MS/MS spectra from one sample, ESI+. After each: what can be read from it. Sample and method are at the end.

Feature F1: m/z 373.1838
69.007 = 5 | 113.853 = 5 | 163.040 = 5 | 193.120 = 29 [C10H18NaO2+] | 195.135 = 77 [C10H20NaO2+] | 201.037 = 100 [C6H10NaO6+] | 203.052 = 95 [C6H12NaO6+] | 373.183 = 13 [C16H30NaO8+ (precursor)]
C16H30NaO8+; most likely C16H30O8 as [M+Na]+. No structure assigned. Class: Fatty Acyls. Estimated probability 1.00. Observed at 3.3 min.

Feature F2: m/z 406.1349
69.033 = 27 [C4H5O+] | 73.028 = 6 [C3H5O2+] | 81.033 = 25 [C5H5O+] | 85.028 = 88 [C4H5O2+] | 87.007 = 28 [C3H3O3+] | 97.028 = 35 [C5H5O2+] | 99.044 = 18 [C5H7O2+] | 105.018 = 23 [C3H5O4+] | 109.028 = 100 [C6H5O2+] | 127.039 = 40 [C6H7O3+] | 129.018 = 10 [C5H5O4+] | 133.028 = 6 [C8H5O2+] | 141.054 = 44 [C7H9O3+] | 159.029 = 27 [C6H7O5+] | 165.055 = 14 [C9H9O3+] | 167.070 = 33 [C9H11O3+] | 207.065 = 7 [C11H11O4+] | 249.076 = 5
C16H24NO11+; most likely C16H20O11 as [M+NH4]+. No structure assigned. Class: Organooxygen compounds. Estimated probability 0.95. Observed at 2.9 min.
Ranked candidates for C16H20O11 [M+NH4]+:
- 0.13 COc1cc(OC2OC(COC(=O)CC(=O)O)C(O)C(O)C2O)ccc1O (in silico)
- 0.87 other

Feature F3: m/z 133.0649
55.018 = 11 [C3H3O+ (C6H6 lost)] | 59.068 = 3 | 69.070 = 3 | 70.065 = 4 | 77.038 = 4 [C6H5+ (C3H4O lost)] | 79.054 = 45 [C6H7+ (C3H2O lost)] | 95.049 = 19 [C6H7O+ (C3H2 lost)] | 103.054 = 23 [C8H7+ (CH2O lost)] | 105.070 = 100 [C8H9+ (CO lost)] | 107.049 = 4 | 115.054 = 9 [C9H7+ (H2O lost)] | 131.049 = 3 | 133.065 = 25 [C9H9O+ (precursor)]
The ion is C9H9O+. Estimated probability 1.00. Observed at 3.4 min.

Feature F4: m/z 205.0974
55.934 = 11 | 90.947 = 4 | 115.054 = 4 [C9H7+ (C2H6N2O2 lost)] | 117.070 = 5 [C9H9+ (C2H4N2O2 lost)] | 118.065 = 84 [C8H8N+ (*c1c[nH]c2ccccc12)] | 128.950 = 5 | 130.065 = 5 [C9H8N+ indolylmethyl (quinolinium)] | 132.080 = 16 [C9H10N+ (*Cc1c[nH]c2ccccc12)] | 142.065 = 6 [C10H8N+ (CH5NO2 lost)] | 143.073 = 10 [C10H9N+•] | 144.080 = 33 [C10H10N+ (CH3NO2 lost)] | 146.060 = 100 [C9H8NO+ (C2H5NO lost)] | 159.091 = 8 [C10H11N2+ tryptophan immonium] | 170.060 = 8 [C11H8NO+ (H2O + NH3 lost)] | 188.070 = 5 [C11H10NO2+ (NH3 lost)]
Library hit: Tryptophan; C11H12N2O2; [M+H]+; NC(Cc1c[nH]c2ccccc12)C(=O)O. (Organoheterocyclic compounds / Indoles and derivatives). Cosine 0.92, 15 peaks. Observed at 2.9 min.

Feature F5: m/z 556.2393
131.049 = 9 | 137.059 = 100 [C8H9O2+] | 153.054 = 12 [C8H9O3+] | 157.065 = 22 [C11H9O+] | 163.075 = 16 [C10H11O2+] | 175.075 = 42 [C11H11O2+] | 187.075 = 40 [C12H11O2+] | 189.091 = 55 [C12H13O2+] | 217.086 = 16 [C13H13O3+] | 263.107 = 7 | 270.089 = 7 | 271.097 = 8 | 279.101 = 13 [C18H15O3+] | 291.080 = 26 | 291.108 = 8 | 311.128 = 28 | 323.128 = 21 | 341.137 = 7
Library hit: O(C)c1cc(C2OCC(C(O)c3ccc(O)c(OC)c3)C2CO)ccc1OC1OC(CO)C(O)C(O)C1O; C26H34O12; [M+NH4]+. No standard was run, so an isomer is possible. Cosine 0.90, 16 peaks. Observed at 3.4 min.

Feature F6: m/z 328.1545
73.065 = 12 [C4H9O+] | 89.059 = 5 | 103.039 = 5 [C4H7O3+] | 191.094 = 7 | 192.102 = 20 [C11H14NO2+] | 205.064 = 10 | 223.076 = 11 | 233.060 = 15 | 237.092 = 13 | 239.071 = 6 | 243.100 = 5 [C15H15O3+ (C4H7NO lost)] | 251.070 = 100 [C16H11O3+ (C3H11NO lost)] | 254.092 = 4 | 265.087 = 8 | 268.075 = 4 | 271.097 = 5 | 283.097 = 36 | 328.154 = 4 [C19H22NO4+ (precursor)]
The ion is C19H22NO4+. Estimated probability 1.00. Observed at 3.2 min.

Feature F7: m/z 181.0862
55.054 = 18 [C4H7+] | 65.038 = 13 [C5H5+] | 68.997 = 13 [C3HO2+] | 70.941 = 18 | 72.937 = 18 | 79.054 = 36 [C6H7+] | 82.041 = 13 | 83.049 = 43 [C5H7O+ (C5H6O2 lost)] | 91.054 = 87 [C7H7+ (C3H6O3 lost)] | 95.049 = 25 [C6H7O+ (C4H6O2 lost)] | 107.049 = 98 [C7H7O+ (C3H6O2 lost)] | 111.968 = 23 | 113.963 = 31 | 119.049 = 29 [C8H7O+ (C2H6O2 lost)] | 135.044 = 58 [C8H7O2+ (C2H6O lost)] | 147.044 = 21 [C9H7O2+ (CH6O lost)] | 152.047 = 100 [C8H8O3+•] | 153.055 = 31 [C8H9O3+ (C2H4 lost)]
C10H13O3+; most likely C10H12O3 as [M+H]+. No structure assigned. Estimated probability 0.94. Observed at 3.5 min.

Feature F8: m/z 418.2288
85.028 = 5 [C4H5O2+] | 89.059 = 100 [C4H9O2+] | 133.086 = 47 [C6H13O3+] | 151.096 = 5 [C6H15O4+] | 163.039 = 6 [C9H7O3+] | 177.112 = 5 [C8H17O4+] | 195.121 = 4 [C8H19O5+] | 239.149 = 16 [C10H23O6+]
C16H36NO11+; most likely C16H32O11 as [M+NH4]+. No structure assigned. Estimated probability 0.97. Observed at 2.6 min.
Ranked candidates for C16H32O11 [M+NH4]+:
- 0.20 OCCOCCOCCOCCOCCOC1OC(CO)C(O)C(O)C1O (in silico)
- 0.80 other

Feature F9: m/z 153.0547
53.038 = 6 [C4H5+] | 65.038 = 9 [C5H5+ (C3H4O3 lost)] | 70.941 = 53 | 77.038 = 8 [C6H5+ (C2H4O3 lost)] | 79.054 = 92 [C6H7+ (C2H2O3 lost)] | 88.952 = 25 | 89.038 = 15 [C7H5+ (CH2O2 + H2O lost)] | 95.049 = 59 [C6H7O+ (C2H2O2 lost)] | 105.045 = 3 | 106.963 = 4 | 107.049 = 100 [C7H7O+ (CH2O2 lost)] | 110.036 = 5 | 111.044 = 5 [C6H7O2+ (C2H2O lost)] | 111.968 = 7 | 115.970 = 9 | 117.033 = 3 | 129.985 = 13 | 135.044 = 10 [C8H7O2+ (H2O lost)]
C8H9O3+; most likely C8H8O3 as [M+H]+. No structure assigned. Estimated probability 0.97. Observed at 3.1 min.
Ranked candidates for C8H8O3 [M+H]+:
- 0.47 2',3'-Dihydroxyacetophenone, CC(=O)c1cccc(O)c1O
- 0.16 2',4'-dihydroxyacetophenone, CC(=O)c1ccc(O)cc1O
- 0.05 2,6-dihydroxyacetophenone, CC(=O)c1c(O)cccc1O
- 0.04 3',4'-Dihydroxyacetophenone, CC(=O)c1ccc(O)c(O)c1
- 0.04 5-acetyl-6-methylpyran-2-one, CC(=O)c1ccc(=O)oc1C
- 0.24 other

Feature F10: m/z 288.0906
123.026 = 16 [C7H7S+] | 135.044 = 8 [C8H7O2+] | 147.027 = 3 | 149.006 = 10 [C8H5OS+] | 150.068 = 6 | 151.021 = 21 [C8H7OS+] | 166.032 = 5 [C8H8NOS+] | 167.017 = 7 [C8H7O2S+] | 168.024 = 4 | 175.022 = 6 [C10H7OS+] | 181.032 = 16 [C9H9O2S+] | 182.040 = 100 [C9H10O2S+•] | 183.048 = 13 [C9H11O2S+] | 197.064 = 5 | 207.048 = 6 [C11H11O2S+ (CH7NO3 lost)] | 271.065 = 4
The ion is C12H18NO5S+. Estimated probability 0.91. Observed at 2.6 min.

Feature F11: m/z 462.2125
107.049 = 15 [C7H7O+] | 137.060 = 3 | 143.049 = 5 [C10H7O+] | 175.039 = 3 | 175.076 = 3 | 192.102 = 6 [C11H14NO2+] | 201.054 = 15 [C12H9O3+] | 219.065 = 10 [C12H11O4+] | 269.117 = 15 [C17H17O3+] | 300.160 = 100 [C18H22NO3+]
C24H32NO8+; most likely C24H31NO8 as [M+H]+. No structure assigned. Class: Isoquinolines and derivatives. Estimated probability 0.97. Observed at 3.4 min.

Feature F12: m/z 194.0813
58.065 = 4 [C3H8N+] | 67.054 = 8 [C5H7+] | 80.049 = 10 [C5H6N+] | 82.065 = 6 [C5H8N+] | 93.057 = 8 | 94.065 = 48 [C6H8N+] | 95.049 = 3 | 107.049 = 5 [C7H7O+ (C3H5NO2 lost)] | 110.060 = 38 [C6H8NO+ (C4H4O2 lost)] | 120.044 = 5 [C7H6NO+ (C3H6O2 lost)] | 121.028 = 5 [C7H5O2+ (C3H7NO lost)] | 121.052 = 10 | 122.060 = 100 [C7H8NO+ (C3H4O2 lost)] | 135.044 = 11 [C8H7O2+ (C2H5NO lost)] | 138.055 = 36 [C7H8NO2+ (C3H4O lost)] | 149.047 = 5 | 150.055 = 66 [C8H8NO2+ (C2H4O lost)] | 166.050 = 7 [C8H8NO3+ (C2H4 lost)]
The ion is C10H12NO3+. Estimated probability 0.99. Observed at 3.0 min.

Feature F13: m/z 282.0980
89.038 = 5 [C7H5+] | 117.033 = 7 [C8H5O+] | 134.096 = 17 [C9H12N+] | 135.044 = 18 [C8H7O2+] | 145.028 = 16 [C9H5O2+] | 163.039 = 100 [C9H7O3+]
C13H16NO6+; most likely C13H15NO6 as [M+H]+. No structure assigned. Estimated probability 0.94. Observed at 3.3 min.
Ranked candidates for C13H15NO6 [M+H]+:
- 0.11 O-Caffeoylhomoserine, NC(CCOC(=O)C=Cc1ccc(O)c(O)c1)C(=O)O
- 0.05 CC(O)C(NC(=O)C=Cc1ccc(O)c(O)c1)C(=O)O (in silico)
- 0.84 other

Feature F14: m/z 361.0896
119.049 = 7 [C8H7O+] | 147.044 = 100 [C9H7O2+] | 169.026 = 18 [C9H6NaO2+] | 197.042 = 8 [C7H10NaO5+] | 215.053 = 23 [C7H12NaO6+]
Formula C16H18O8, ion [M+Na]+. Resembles 1,3,4-trihydroxy-5-[(E)-3-(4-hydroxyphenyl)prop-2-enoyl]oxycyclohexane-1-carboxylic acid (O=C(C=Cc1ccc(O)cc1)OC1CC(O)(C(=O)O)CC(O)C1O) but not peak for peak; possibly an isomer. Observed at 3.2 min.

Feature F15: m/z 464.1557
85.028 = 15 [C4H5O2+] | 97.028 = 4 [C5H5O2+] | 123.044 = 4 | 127.039 = 3 | 162.054 = 11 [C9H8NO2+] | 220.075 = 12 [C15H10NO+] | 238.086 = 32 [C15H12NO2+] | 248.070 = 79 [C16H10NO2+] | 249.055 = 4 | 256.097 = 6 [C15H14NO3+] | 266.081 = 100 [C16H12NO3+] | 280.097 = 7 [C17H14NO3+] | 284.092 = 35 | 290.082 = 4 | 302.102 = 11 [C16H16NO5+] | 308.092 = 9 | 314.104 = 6 | 344.113 = 5 [C18H18NO6+]
C22H26NO10+; most likely C22H25NO10 as [M+H]+. No structure assigned. Estimated probability 0.97. Observed at 3.3 min.

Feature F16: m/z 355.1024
89.038 = 6 [C7H5+] | 117.033 = 5 [C8H5O+] | 135.044 = 11 [C8H7O2+] | 145.028 = 12 [C9H5O2+] | 163.039 = 100 [C9H7O3+]
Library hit: Chlorogenic Acid; C16H18O9; [M+H]+; O=C(C=Cc1ccc(O)c(O)c1)OC1CC(O)(C(=O)O)CC(O)C1O. Could also be Cryptochlorogenic acid (O=C(C=Cc1ccc(O)c(O)c1)OC1C(O)CC(O)(C(=O)O)CC1O). Belongs to Organooxygen compounds. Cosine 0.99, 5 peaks. Observed at 2.6 min.

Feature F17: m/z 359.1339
68.997 = 3 | 69.033 = 4 [C4H5O+] | 85.028 = 16 [C4H5O2+] | 97.028 = 6 [C5H5O2+] | 109.028 = 4 | 123.044 = 7 [C7H7O2+] | 125.023 = 5 [C6H5O3+] | 135.044 = 8 [C8H7O2+] | 139.039 = 9 [C7H7O3+] | 151.039 = 100 [C8H7O3+] | 152.046 = 5 | 153.054 = 9 [C8H9O3+] | 167.070 = 12 [C9H11O3+] | 179.070 = 7 [C10H11O3+] | 197.081 = 6 [C10H13O4+]
C16H23O9+; most likely C16H22O9 as [M+H]+. No structure assigned. Estimated probability 0.80. Observed at 3.5 min.
Ranked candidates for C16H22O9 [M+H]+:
- 0.38 sweroside, C=CC1C(OC2OC(CO)C(O)C(O)C2O)OC=C2C(=O)OCCC21
- 0.62 other

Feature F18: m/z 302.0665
102.091 = 8 | 105.926 = 5 | 166.012 = 6 | 178.894 = 6 | 188.877 = 5 | 189.054 = 100 [C11H9O3+] | 206.887 = 21 | 212.071 = 8 [C13H10NO2+ (C2H2O4 lost)] | 215.057 = 7 | 256.059 = 15 [C14H10NO4+ (CH2O2 lost)]
Formula C15H11NO6 ([M+H]+), rings plus double bonds: 11. No structure assigned. Observed at 2.5 min.

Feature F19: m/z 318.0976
72.935 = 6 | 118.096 = 5 | 132.044 = 7 [C8H6NO+] | 133.028 = 12 [C8H5O2+] | 137.023 = 100 [C7H5O3+] | 155.148 = 5 | 165.055 = 8 [C9H9O3+] | 169.179 = 5 | 182.081 = 61 [C9H12NO3+] | 193.085 = 8 [C11H13O3+] | 221.080 = 10 [C12H13O4+ (C4H3NO2 lost)] | 256.869 = 5 | 287.342 = 5
C16H16NO6+; most likely C16H15NO6 as [M+H]+. No structure assigned. Estimated probability 0.95. Observed at 2.6 min.
Ranked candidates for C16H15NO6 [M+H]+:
- 0.22 O=C(NC(Cc1ccc(O)cc1)C(=O)O)c1cccc(O)c1O
- 0.17 O=C(NC(Cc1ccc(O)cc1)C(=O)O)c1ccc(O)cc1O
- 0.61 other

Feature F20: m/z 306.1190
67.054 = 9 [C5H7+] | 69.069 = 9 [C5H9+] | 70.028 = 18 [C3H4NO+] | 73.028 = 31 [C3H5O2+] | 85.064 = 12 [C5H9O+] | 86.096 = 3 | 90.055 = 8 [C3H8NO2+] | 95.049 = 14 [C6H7O+] | 96.081 = 4 | 98.023 = 19 [C4H4NO2+] | 100.039 = 7 [C4H6NO2+] | 113.059 = 9 [C6H9O2+] | 116.034 = 35 [C4H6NO3+] | 124.075 = 57 [C7H10NO+] | 142.086 = 61 [C7H12NO2+] | 166.086 = 4 [C9H12NO2+] | 184.097 = 27 [C9H14NO3+] | 202.107 = 100 [C9H16NO4+]
The ion is C12H20NO8+. Class: Carboxylic acids and derivatives. Estimated probability 0.99. Observed at 3.4 min.

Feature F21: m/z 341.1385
129.070 = 7 [C10H9+] | 137.059 = 100 [C8H9O2+] | 151.075 = 6 [C9H11O2+] | 157.064 = 9 [C11H9O+] | 161.059 = 7 [C10H9O2+] | 174.067 = 10 | 175.075 = 17 [C11H11O2+] | 187.075 = 46 [C12H11O2+] | 189.091 = 13 [C12H13O2+] | 199.075 = 7 [C13H11O2+] | 217.087 = 10 | 219.080 = 10 [C16H11O+] | 231.081 = 13 [C17H11O+] | 247.076 = 8 | 251.106 = 8 [C17H15O2+ (C3H6O3 lost)] | 263.106 = 13 [C18H15O2+ (C2H6O3 lost)] | 270.088 = 9 | 291.103 = 11
The ion is C20H21O5+. Estimated probability 1.00. Observed at 3.3 min.

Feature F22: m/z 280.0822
56.049 = 16 [C3H6N+] | 74.060 = 25 [C3H8NO+] | 84.959 = 13 | 102.054 = 35 [C4H8NO2+] | 105.033 = 8 [C7H5O+] | 108.044 = 20 [C6H6NO+] | 120.065 = 9 | 133.028 = 44 [C8H5O2+] | 163.039 = 19 [C9H7O3+] | 178.050 = 67 [C9H8NO3+] | 179.033 = 10 [C9H7O4+] | 182.908 = 8 | 191.059 = 10 | 200.918 = 16 | 206.081 = 13 [C11H12NO3+ (C2H2O3 lost)] | 218.081 = 14 [C12H12NO3+ (CH2O3 lost)] | 220.060 = 9 [C11H10NO4+ (C2H4O2 lost)] | 234.076 = 100 [C12H12NO4+ (CH2O2 lost)]
Tentative composition C13H14NO6+. Estimated probability 0.59. Observed at 2.9 min.

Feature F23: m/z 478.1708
69.033 = 2 | 85.028 = 3 [C4H5O2+] | 105.070 = 1 | 150.055 = 5 [C8H8NO2+] | 151.075 = 19 [C9H11O2+] | 162.056 = 1 | 164.070 = 35 [C9H10NO2+] | 180.066 = 7 [C9H10NO3+] | 270.112 = 3 [C16H16NO3+] | 298.108 = 6 | 300.123 = 17 [C17H18NO4+] | 316.118 = 46 [C17H18NO5+] | 478.169 = 100 [C23H28NO10+ (precursor)]
Tentative composition C23H28NO10+. Estimated probability 0.66. Observed at 2.5 min.

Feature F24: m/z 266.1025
91.054 = 10 [C7H7+] | 119.049 = 35 [C8H7O+] | 147.044 = 100 [C9H7O2+]
The ion is C13H16NO5+. Estimated probability 0.99. Observed at 3.5 min.

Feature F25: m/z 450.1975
69.033 = 4 [C4H5O+] | 71.049 = 27 [C4H7O+] | 81.033 = 6 [C5H5O+] | 85.028 = 13 [C4H5O2+] | 89.059 = 100 [C4H9O2+] | 97.028 = 21 [C5H5O2+] | 99.044 = 4 | 109.028 = 8 [C6H5O2+] | 127.039 = 11 [C6H7O3+] | 137.059 = 10 [C8H9O2+] | 145.049 = 7 [C6H9O4+] | 165.054 = 4 [C9H9O3+] | 203.070 = 5 [C12H11O3+] | 245.081 = 7 [C14H13O4+]
C19H32NO11+; most likely C19H28O11 as [M+NH4]+. No structure assigned. Estimated probability 0.99. Observed at 3.6 min.

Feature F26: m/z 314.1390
85.028 = 5 [C4H5O2+] | 137.060 = 14 [C8H9O2+] | 151.075 = 66 [C9H11O2+] | 152.070 = 24 [C8H10NO2+] | 162.055 = 4 [C9H8NO2+] | 163.063 = 3 | 164.070 = 4 | 165.091 = 14 [C10H13O2+] | 175.075 = 4 | 176.069 = 3 | 284.093 = 5 | 296.129 = 4 | 298.108 = 58 [C17H16NO4+ (CH4 lost)] | 299.116 = 100 [C17H17NO4+•] | 314.139 = 99 [C18H20NO4+ (precursor)]
C18H20NO4+; most likely C18H19NO4 as [M+H]+. No structure assigned. Estimated probability 0.72. Observed at 3.4 min.

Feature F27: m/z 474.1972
70.065 = 38 [C4H8N+] | 71.049 = 10 [C4H7O+] | 88.075 = 17 [C4H10NO+] | 109.028 = 10 [C6H5O2+] | 116.070 = 4 | 127.039 = 6 [C6H7O3+] | 130.086 = 100 [C6H12NO2+] | 134.081 = 3 | 176.092 = 14 [C7H14NO4+] | 218.102 = 3
Tentative composition C21H32NO11+. Estimated probability 0.73. Observed at 3.3 min.

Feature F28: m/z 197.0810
53.038 = 85 [C4H5+] | 67.054 = 15 [C5H7+] | 68.997 = 77 [C3HO2+] | 79.054 = 8 [C6H7+] | 81.033 = 27 [C5H5O+] | 83.049 = 19 [C5H7O+] | 95.049 = 42 [C6H7O+] | 105.033 = 8 [C7H5O+ (C3H8O3 lost)] | 105.070 = 7 [C8H9+ (C2H4O4 lost)] | 107.049 = 7 [C7H7O+ (C3H6O3 lost)] | 109.028 = 47 [C6H5O2+ (C4H8O2 lost)] | 111.044 = 12 [C6H7O2+ (C4H6O2 lost)] | 123.044 = 83 [C7H7O2+ (C3H6O2 lost)] | 130.981 = 6 | 133.028 = 20 [C8H5O2+ (C2H8O2 lost)] | 135.044 = 14 [C8H7O2+ (C2H6O2 lost)] | 139.039 = 20 [C7H7O3+ (C3H6O lost)] | 151.039 = 100 [C8H7O3+ (C2H6O lost)]
The ion is C10H13O4+. Estimated probability 1.00. Observed at 3.5 min.

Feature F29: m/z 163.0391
65.038 = 6 [C5H5+ (C4H2O3 lost)] | 68.013 = 5 | 79.054 = 4 [C6H7+ (C3O3 lost)] | 82.942 = 3 | 89.038 = 19 [C7H5+ (C2H2O3 lost)] | 90.042 = 6 | 91.054 = 99 [C7H7+ (C2O3 lost)] | 95.049 = 9 | 98.956 = 3 | 100.952 = 4 | 116.966 = 5 | 117.033 = 5 [C8H5O+ (CH2O2 lost)] | 118.963 = 9 | 119.049 = 100 [C8H7O+ (CO2 lost)] | 136.039 = 18 | 137.047 = 14 | 147.044 = 25
The ion is C9H7O3+. Estimated probability 0.99. Observed at 3.2 min.

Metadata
Sample origin: Piper nigrum
Run details: method: Orbitrap ID-X, LC-MS/MS
Project: MZmine-GNPS FBMN-IIMN Workshop Prague 2021 Raw and Processeed Data
